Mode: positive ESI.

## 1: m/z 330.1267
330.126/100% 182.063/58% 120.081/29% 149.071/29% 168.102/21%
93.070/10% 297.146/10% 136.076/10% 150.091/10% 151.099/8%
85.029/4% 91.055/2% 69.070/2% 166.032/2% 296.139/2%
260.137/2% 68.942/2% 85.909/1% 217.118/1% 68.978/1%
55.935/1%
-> Peaks explained: 182.063 C9H12NOS+, 149.071 C8H9N2O+, 120.081 C8H10N+. [M+H]+ of Ufiprazole (C17H19N3O2S); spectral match. COc1ccc2[nH]c(SCc3ncc(C)c(OC)c3C)nc2c1. Class: Benzimidazoles. It comes off at 5.4 min.

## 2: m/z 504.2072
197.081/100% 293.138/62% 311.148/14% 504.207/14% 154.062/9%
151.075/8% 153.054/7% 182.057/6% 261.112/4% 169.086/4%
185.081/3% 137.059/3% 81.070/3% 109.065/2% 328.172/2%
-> Peaks explained: 197.081 C10H13O4+, 153.054 C8H9O3+, 151.075 C9H11O2+. Likely formula C22H30O12 ([M+NH4]+, ion C22H34NO12+). It comes off at 5.5 min.

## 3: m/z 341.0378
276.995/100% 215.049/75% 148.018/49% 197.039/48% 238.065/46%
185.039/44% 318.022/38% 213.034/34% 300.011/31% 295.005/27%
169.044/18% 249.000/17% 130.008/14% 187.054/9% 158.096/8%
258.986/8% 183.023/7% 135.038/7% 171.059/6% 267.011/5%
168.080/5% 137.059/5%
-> No confident match or formula. It comes off at 5.6 min.

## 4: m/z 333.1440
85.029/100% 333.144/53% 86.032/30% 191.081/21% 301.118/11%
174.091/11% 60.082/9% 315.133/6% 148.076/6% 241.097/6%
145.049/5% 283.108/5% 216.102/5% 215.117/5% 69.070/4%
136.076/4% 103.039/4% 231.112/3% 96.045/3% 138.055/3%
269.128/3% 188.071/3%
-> Ion formula C17H21N2O5+; adduct and structure open. Another ion of the same compound would help confirm this. It comes off at 5.7 min.

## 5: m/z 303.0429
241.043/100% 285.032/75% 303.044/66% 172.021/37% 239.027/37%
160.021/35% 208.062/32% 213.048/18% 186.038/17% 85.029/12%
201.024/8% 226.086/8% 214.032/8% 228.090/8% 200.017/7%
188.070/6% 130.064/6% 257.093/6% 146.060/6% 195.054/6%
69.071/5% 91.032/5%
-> Fragment formulas: 241.043 C13H9N2OS+, 172.021 C10H6NS+. Likely formula C14H10N2O4S ([M+H]+, ion C14H11N2O4S+). It comes off at 5.8 min.

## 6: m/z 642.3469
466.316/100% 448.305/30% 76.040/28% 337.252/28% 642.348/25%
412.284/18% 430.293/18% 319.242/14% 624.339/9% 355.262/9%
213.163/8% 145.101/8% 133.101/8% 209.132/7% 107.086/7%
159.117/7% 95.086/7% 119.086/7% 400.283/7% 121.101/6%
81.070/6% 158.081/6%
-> Fragment formulas: 624.339 C32H50NO11+, 145.101 C11H13+, 133.101 C10H13+, 76.040 C2H6NO2+. Likely formula C32H51NO12 ([M+H]+, ion C32H52NO12+). Class: Steroids and steroid derivatives. It comes off at 5.9 min.
Possible structures for C32H51NO12 [M+H]+ (probability): CC(CCC(=O)NCC(=O)O)C1CCC2C3C(O)CC4CC(OC5OC(C(=O)O)C(O)C(O)C5O)CCC4(C)C3CC(O)C12C (7%); CC(CCC(=O)NCC(=O)O)C1CCC2C3CCC4CC(OC5OC(C(=O)O)C(O)C(O)C5O)CC(O)C4(C)C3CC(O)C12C (6%); CC(CCC(=O)NCC(=O)O)C1CCC2C3C(OC4OC(C(=O)O)C(O)C(O)C4O)C(O)C4CC(O)CCC4(C)C3CCC12C (in silico) (4%); CC(CCC(=O)NCC(=O)O)C1CCC2C3C(O)C(OC4OC(C(=O)O)C(O)C(O)C4O)C4CC(O)CCC4(C)C3CCC12C (in silico) (4%); none of these (79%)

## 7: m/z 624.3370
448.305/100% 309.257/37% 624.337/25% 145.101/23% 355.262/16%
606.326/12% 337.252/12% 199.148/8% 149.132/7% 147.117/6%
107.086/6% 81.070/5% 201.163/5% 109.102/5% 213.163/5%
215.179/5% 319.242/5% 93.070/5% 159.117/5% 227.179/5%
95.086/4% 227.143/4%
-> Peaks explained: 199.148 C15H19+, 149.132 C11H17+, 145.101 C11H13+. Ion formula C32H50NO11+; adduct and structure open. Class: Steroids and steroid derivatives. It comes off at 6.0 min.

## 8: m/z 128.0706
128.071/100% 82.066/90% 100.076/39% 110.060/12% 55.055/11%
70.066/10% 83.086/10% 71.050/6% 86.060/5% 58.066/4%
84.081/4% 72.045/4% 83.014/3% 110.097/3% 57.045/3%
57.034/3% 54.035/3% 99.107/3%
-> Peaks explained: 110.060 C6H8NO+, 100.076 C5H10NO+, 82.066 C5H8N+, 55.055 C4H7+. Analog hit: 4-Hydroxy-2,5-Dimethylfuran-3(2h)-One | CC1=C(O)C(=O)C(C)O1 | [M+H]+ | delta -0.9840 | +HN -O. So [M+H]+ of C6H9NO2. The link is tentative. It comes off at 6.2 min.

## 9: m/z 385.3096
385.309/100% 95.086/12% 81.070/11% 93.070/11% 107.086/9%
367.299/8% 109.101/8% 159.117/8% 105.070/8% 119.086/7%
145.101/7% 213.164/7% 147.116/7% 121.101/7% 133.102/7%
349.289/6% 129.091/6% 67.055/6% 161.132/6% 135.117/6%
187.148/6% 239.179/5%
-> Assigned ions: 107.086 C8H11+, 95.086 C7H11+, 93.070 C7H9+, 81.070 C6H9+. Ion formula C26H41O2+; adduct and structure open. Class: Steroids and steroid derivatives. May be an in-source fragment. It comes off at 6.2 min.

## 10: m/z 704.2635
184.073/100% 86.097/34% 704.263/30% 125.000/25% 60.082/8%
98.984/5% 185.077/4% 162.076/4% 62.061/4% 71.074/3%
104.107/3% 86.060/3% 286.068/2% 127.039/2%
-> Unknown. It comes off at 6.3 min.

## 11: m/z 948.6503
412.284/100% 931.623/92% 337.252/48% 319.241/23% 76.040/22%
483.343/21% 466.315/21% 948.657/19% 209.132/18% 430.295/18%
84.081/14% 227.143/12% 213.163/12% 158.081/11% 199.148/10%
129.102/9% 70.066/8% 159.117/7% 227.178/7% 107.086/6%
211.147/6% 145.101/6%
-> [2M+NH4]+ of C26H43NO6: glycocholic acid, CC(CCC(=O)NCC(=O)O)C1CCC2C3C(O)CC4CC(O)CCC4(C)C3CC(O)C12C, or an isomer much like it. Class: Steroids and steroid derivatives. Another ion of the same compound would help confirm this. It comes off at 6.5 min.

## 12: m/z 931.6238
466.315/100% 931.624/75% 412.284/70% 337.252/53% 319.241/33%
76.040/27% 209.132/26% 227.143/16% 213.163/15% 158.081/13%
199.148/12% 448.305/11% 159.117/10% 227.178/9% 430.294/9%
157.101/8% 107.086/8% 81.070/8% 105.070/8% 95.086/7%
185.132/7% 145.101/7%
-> Main product ions: 227.143 C16H19O+, 213.163 C16H21+, 158.081 C7H12NO3+, 76.040 C2H6NO2+. Ion formula C52H87N2O12+; adduct and structure open. Possibly an in-source product of scan 11. It comes off at 6.5 min.

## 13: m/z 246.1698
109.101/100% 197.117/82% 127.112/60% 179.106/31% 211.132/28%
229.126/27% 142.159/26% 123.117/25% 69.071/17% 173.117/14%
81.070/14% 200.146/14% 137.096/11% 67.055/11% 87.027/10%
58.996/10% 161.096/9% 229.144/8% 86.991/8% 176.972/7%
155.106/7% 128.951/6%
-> Fragment formulas: 197.117 C11H17O3+, 179.106 C11H15O2+, 127.112 C8H15O+, 109.101 C8H13+. Ion formula C12H24NO4+; adduct and structure open. Class: Keto acids and derivatives. It comes off at 6.6 min.

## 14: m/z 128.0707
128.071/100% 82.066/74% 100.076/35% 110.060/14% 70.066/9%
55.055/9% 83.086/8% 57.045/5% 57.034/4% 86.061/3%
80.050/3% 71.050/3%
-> Main product ions: 110.060 C6H8NO+, 100.076 C5H10NO+, 82.066 C5H8N+, 70.066 C4H8N+, 57.034 C3H5O+, 55.055 C4H7+. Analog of 4-Hydroxy-2,5-Dimethylfuran-3(2h)-One (CC1=C(O)C(=O)C(C)O1); mass difference -0.9840, +HN -O. Likely C6H9NO2, observed as [M+H]+. The scaffold is a hypothesis. It comes off at 6.8 min.

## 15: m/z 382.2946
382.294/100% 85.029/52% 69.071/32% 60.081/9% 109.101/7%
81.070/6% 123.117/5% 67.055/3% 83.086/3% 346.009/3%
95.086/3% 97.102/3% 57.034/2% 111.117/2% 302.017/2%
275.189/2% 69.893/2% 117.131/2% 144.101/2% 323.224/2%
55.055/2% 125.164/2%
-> Fragment formulas: 85.029 C4H5O2+, 69.071 C5H9+. Lipid: CAR 15:2 (C22H39NO4, [M+H]+). The chain is known only by its carbons and double bonds. It comes off at 7.5 min.

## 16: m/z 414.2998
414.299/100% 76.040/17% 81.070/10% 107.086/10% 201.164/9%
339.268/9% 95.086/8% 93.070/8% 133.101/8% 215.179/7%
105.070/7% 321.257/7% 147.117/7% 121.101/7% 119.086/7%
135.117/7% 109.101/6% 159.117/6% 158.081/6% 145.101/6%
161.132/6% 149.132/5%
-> Main product ions: 81.070 C6H9+, 76.040 C2H6NO2+. Ion formula C26H40NO3+; adduct and structure open. Class: Steroids and steroid derivatives. May be an in-source fragment. It comes off at 7.6 min.

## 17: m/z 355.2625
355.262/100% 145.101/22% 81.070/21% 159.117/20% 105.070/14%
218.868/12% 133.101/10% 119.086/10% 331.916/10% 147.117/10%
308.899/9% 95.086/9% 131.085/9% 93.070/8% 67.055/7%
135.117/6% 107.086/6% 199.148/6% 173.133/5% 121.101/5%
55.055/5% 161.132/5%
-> Main product ions: 159.117 C12H15+, 145.101 C11H13+, 81.070 C6H9+. Ion formula C24H35O2+; adduct and structure open. Class: Steroids and steroid derivatives. It comes off at 7.6 min.
Possible structures for C24H38O4 [M+H-2H2O]+ (probability): Apocholic acid, CC(CCC(=O)O)C1CCC2=C3CCC4CC(O)CCC4(C)C3CC(O)C21C (22%); CC(CCC(=O)O)C1CCC2C3C(O)CC4CCC=CC4(C)C3CC(O)C12C (11%); none of these (67%)

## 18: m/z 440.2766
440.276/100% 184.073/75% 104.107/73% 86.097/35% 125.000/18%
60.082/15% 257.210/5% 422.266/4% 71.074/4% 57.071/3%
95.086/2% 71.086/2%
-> Fragments: 184.073 C5H15NO4P+, 104.107 C5H14NO+, 86.097 C5H12N+. Fragments are those of a lysophosphatidylcholine. Mass fits LPC 12:0, C20H42NO7P, as [M+H]+. Branching and the place of the chain on the backbone are not determined. It comes off at 7.7 min.

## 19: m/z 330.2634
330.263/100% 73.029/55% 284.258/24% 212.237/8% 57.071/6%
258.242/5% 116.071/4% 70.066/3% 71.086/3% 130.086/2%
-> Peaks explained: 212.237 C14H30N+, 116.071 C5H10NO2+, 73.029 C3H5O2+, 71.086 C5H11+, 70.066 C4H8N+, 57.071 C4H9+. Ion formula C18H36NO4+; adduct and structure open. Class: Carboxylic acids and derivatives. It comes off at 7.7 min.

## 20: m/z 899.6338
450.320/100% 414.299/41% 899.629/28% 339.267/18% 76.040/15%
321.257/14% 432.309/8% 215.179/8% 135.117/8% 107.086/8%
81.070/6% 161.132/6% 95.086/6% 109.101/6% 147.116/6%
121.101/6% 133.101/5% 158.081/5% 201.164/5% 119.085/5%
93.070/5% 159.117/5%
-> Fragments: 135.117 C10H15+, 107.086 C8H11+, 76.040 C2H6NO2+. Ion formula C52H87N2O10+; adduct and structure open. Class: Steroids and steroid derivatives. It comes off at 7.9 min.

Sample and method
Source: Homo sapiens
Study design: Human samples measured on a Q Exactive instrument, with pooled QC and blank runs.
Method: Q Exactive
Dataset: data grenoble-08-06-2020-blabla
Tags: chu
